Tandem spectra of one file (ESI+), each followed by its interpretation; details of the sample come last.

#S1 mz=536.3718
• 198.0890 = 999 C6H17NO4P+
• 536.3699 = 594 C27H55NO7P+ (precursor)
• 104.1074 = 436 C5H14NO+
• 86.0970 = 384 C5H12N+
• 139.0155 = 235 C3H8O4P+
• 184.0733 = 198 C5H15NO4P+
• 60.0816 = 117 C3H10N+
• 299.0616 = 99
• 339.2889 = 54
• 59.0611 = 46
• 167.0555 = 34
• 344.9765 = 21
Result: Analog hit: LPC 18:1 | [M]+ | delta +14.0157 | +CH2. That gives C27H55NO7P+. Reads as one more CH2 (methylated form or homolog). The formula is firmer than the structure. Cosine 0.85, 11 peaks. Retention time: 4.3 min.

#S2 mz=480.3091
• 104.1074 = 999 C5H14NO+
• 339.2893 = 745
• 86.0970 = 634 C5H12N+
• 184.0733 = 455 C5H15NO4P+
• 125.0000 = 435 C2H6O4P+
• 181.0260 = 251 C5H10O5P+
• 62.0609 = 191 C2H8NO+
• 240.0993 = 188
• 462.2971 = 144
• 60.0816 = 100 C3H10N+
• 69.0706 = 99 C5H9+
• 95.0859 = 77 C7H11+
• 308.2938 = 76
• 83.0861 = 73 C6H11+
• 340.2927 = 71
• 155.0099 = 60
• 81.0705 = 58 C6H9+
• 419.2544 = 51
Result: Ion formula C23H47NO7P+; adduct and structure open. Class: Glycerophospholipids. Retention time: 4.3 min.

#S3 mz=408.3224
• 146.0924 = 999 C5H12N3O2+
• 408.3223 = 779 C23H42N3O3+ (precursor)
• 104.0711 = 557 C4H10NO2+
• 128.0821 = 66 C5H10N3O+
• 101.0714 = 28
• 81.0704 = 25
Result: C23H42N3O3+; most likely C23H41N3O3 as [M+H]+. No structure assigned. Retention time: 4.5 min.
Ranked candidates for C23H41N3O3 [M+H]+: CCCCCC=CCC=CCCCCCCCC(=O)NC(=N)N(C)CC(=O)OC (in silico) 0.20; not listed 0.80

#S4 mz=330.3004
• 299.2581 = 999 C18H35O3+ (CH5N lost)
• 98.9848 = 437
• 254.2476 = 418
• 97.1017 = 380 C7H13+
• 95.0861 = 360 C7H11+
• 92.0222 = 354
• 83.0860 = 282 C6H11+
• 57.0706 = 232 C4H9+
• 69.0706 = 228 C5H9+
• 313.2739 = 207 C19H37O3+ (NH3 lost)
• 71.0861 = 140 C5H11+
• 81.0705 = 135 C6H9+
• 85.1019 = 78 C6H13+
• 107.0862 = 74 C8H11+
• 281.2482 = 72 C18H33O2+ (CH7NO lost)
• 123.1166 = 70 C9H15+
• 109.1019 = 69 C8H13+
• 245.2262 = 65
Result: Ion formula C19H40NO3+; adduct and structure open. Retention time: 4.7 min.

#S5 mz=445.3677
• 165.0910 = 999 C10H13O2+
• 427.3581 = 438 C29H47O2+ (H2O lost)
• 69.0706 = 236 C5H9+
• 83.0862 = 178 C6H11+
• 205.1225 = 157 C13H17O2+
• 137.0459 = 111
• 149.0965 = 106 C10H13O+
• 191.1064 = 104 C12H15O2+
• 97.1017 = 86 C7H13+
• 81.0706 = 81 C6H9+
• 95.0860 = 78 C7H11+
• 177.0914 = 77 C11H13O2+
• 203.1063 = 68
• 57.0707 = 62 C4H9+
• 163.1119 = 61 C11H15O+
• 71.0862 = 56 C5H11+
• 428.3601 = 53
• 109.1018 = 51 C8H13+
Result: Ion formula C29H49O3+; adduct and structure open. Class: Prenol lipids. Retention time: 4.7 min.

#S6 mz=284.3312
• 284.3310 = 999 C19H42N+ (precursor)
• 240.2685 = 632 C16H34N+ (C3H8 lost)
• 241.2717 = 290
• 69.0706 = 94 C5H9+
• 71.0863 = 80 C5H11+
• 57.0708 = 79 C4H9+
• 83.0862 = 70 C6H11+
• 85.1017 = 46 C6H13+
• 97.1016 = 45 C7H13+
• 116.9679 = 32
• 55.0552 = 31 C4H7+
• 92.0206 = 24
• 193.0030 = 18
• 73.0403 = 15
Result: Ion formula C19H42N+; adduct and structure open. Retention time: 5.4 min.

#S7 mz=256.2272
• 95.0861 = 999 C7H11+
• 97.1018 = 629 C7H13+
• 81.0705 = 618 C6H9+
• 69.0707 = 608 C5H9+
• 109.1016 = 454 C8H13+
• 83.0862 = 423 C6H11+
• 203.1796 = 421 C15H23+ (2 H2O + NH3 lost)
• 67.0550 = 418 C5H7+
• 221.1900 = 381 C15H25O+ (H2O + NH3 lost)
• 256.2269 = 317 C15H30NO2+ (precursor)
• 121.1016 = 311 C9H13+
• 111.1170 = 300 C8H15+
• 123.1168 = 249 C9H15+
• 238.2162 = 231
• 116.9682 = 229
• 55.0551 = 207 C4H7+
• 107.0859 = 172 C8H11+
• 195.0365 = 163
Result: Ion formula C15H30NO2+; adduct and structure open. Retention time: 5.6 min.

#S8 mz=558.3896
• 558.3880 = 999 C28H58NNaO6P+ (precursor)
• 104.1074 = 895 C5H14NO+
• 499.3161 = 830 C25H49NaO6P+ (C3H9N lost)
• 86.0970 = 286 C5H12N+
• 217.0177 = 167
• 146.9816 = 113 C2H5NaO4P+
• 59.0612 = 107
• 500.3200 = 90
• 365.3145 = 44
• 62.0438 = 43
• 60.0815 = 35 C3H10N+
• 95.0860 = 32
• 81.0706 = 18
Result: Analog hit: LPC O-18:0 | [M+Na]+ | delta +26.0157 | +C2H2. Ion C28H58NNaO6P+, neutral C28H58NO6P. Reads as C2H2 more (two carbons and a double bond). The link is tentative. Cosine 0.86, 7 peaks. Retention time: 5.7 min.

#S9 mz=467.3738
• 431.3524 = 999 C28H47O3+ (2 H2O lost)
• 81.0705 = 983 C6H9+
• 95.0861 = 793 C7H11+
• 413.3418 = 773 C28H45O2+ (3 H2O lost)
• 449.3633 = 690 C28H49O4+ (H2O lost)
• 389.3413 = 608
• 69.0706 = 582 C5H9+
• 83.0861 = 546 C6H11+
• 67.0551 = 543 C5H7+
• 109.1018 = 520 C8H13+
• 97.1013 = 479 C7H13+
• 57.0708 = 424 C4H9+
• 121.1015 = 397 C9H13+
• 93.0703 = 379 C7H9+
• 119.0859 = 378 C9H11+
• 105.0703 = 359 C8H9+
• 107.0858 = 337 C8H11+
• 92.0208 = 327
Result: Ion formula C28H51O5+; adduct and structure open. Retention time: 5.8 min.

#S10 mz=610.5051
• 81.0706 = 999 C6H9+
• 575.4682 = 761 C36H63O5+ (H2O + NH3 lost)
• 95.0860 = 572 C7H11+
• 67.0550 = 550 C5H7+
• 557.4560 = 539
• 279.2322 = 391 C18H31O2+
• 69.0706 = 308 C5H9+
• 93.0703 = 300 C7H9+
• 59.0611 = 293
• 109.1015 = 288 C8H13+
• 121.1016 = 277 C9H13+
• 123.1172 = 223 C9H15+
• 153.1383 = 217
• 100.1125 = 203
• 195.0362 = 198
• 89.0603 = 195
• 97.1018 = 193 C7H13+
• 105.0708 = 171 C8H9+
Result: Ion formula C36H68NO6+; adduct and structure open. Retention time: 6.0 min.

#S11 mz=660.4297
• 249.1485 = 999 C15H21O3+
• 193.0861 = 861 C11H13O3+
• 309.1520 = 530
• 660.4291 = 185 C38H62NO6S+ (precursor)
• 133.0650 = 185 C9H9O+
• 57.0707 = 130 C4H9+
• 219.1744 = 96 C15H23O+
• 175.0753 = 83 C11H11O2+
• 231.1377 = 56
• 250.1517 = 41
• 310.1552 = 34
• 253.0890 = 34
• 194.0896 = 32
Result: Ion formula C38H62NO6S+; adduct and structure open. Retention time: 6.0 min.

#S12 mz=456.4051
• 85.0291 = 999 C4H5O2+
• 456.4053 = 654 C27H54NO4+ (precursor)
• 60.0817 = 107 C3H10N+
• 414.2697 = 57
• 401.2264 = 34
• 59.0611 = 34
• 92.0190 = 32
• 92.0250 = 21
• 71.0863 = 21
• 415.2715 = 21
Result: Ion formula C27H54NO4+; adduct and structure open. Class: Fatty Acyls. Retention time: 6.2 min.

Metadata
Organism: Homo sapiens
MS platform: Q-Exactive MS
Study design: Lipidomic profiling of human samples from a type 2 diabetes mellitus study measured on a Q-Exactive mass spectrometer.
Project: Lipidomic data of type 2 diabetes mellitus collected via Q-Exactive MS
Tags: metabolomics
Repository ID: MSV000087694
